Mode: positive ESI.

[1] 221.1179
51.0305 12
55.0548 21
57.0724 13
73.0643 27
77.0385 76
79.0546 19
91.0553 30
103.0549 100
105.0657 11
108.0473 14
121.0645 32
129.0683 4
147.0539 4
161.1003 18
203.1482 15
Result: Ion formula C13H17O3+; adduct and structure open. It comes off at 15.7 min.

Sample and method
Source given for the study: vinegar
MS platform: Agilent 5977B,  TripleTOF5600
Material: commercial vinegar
Project: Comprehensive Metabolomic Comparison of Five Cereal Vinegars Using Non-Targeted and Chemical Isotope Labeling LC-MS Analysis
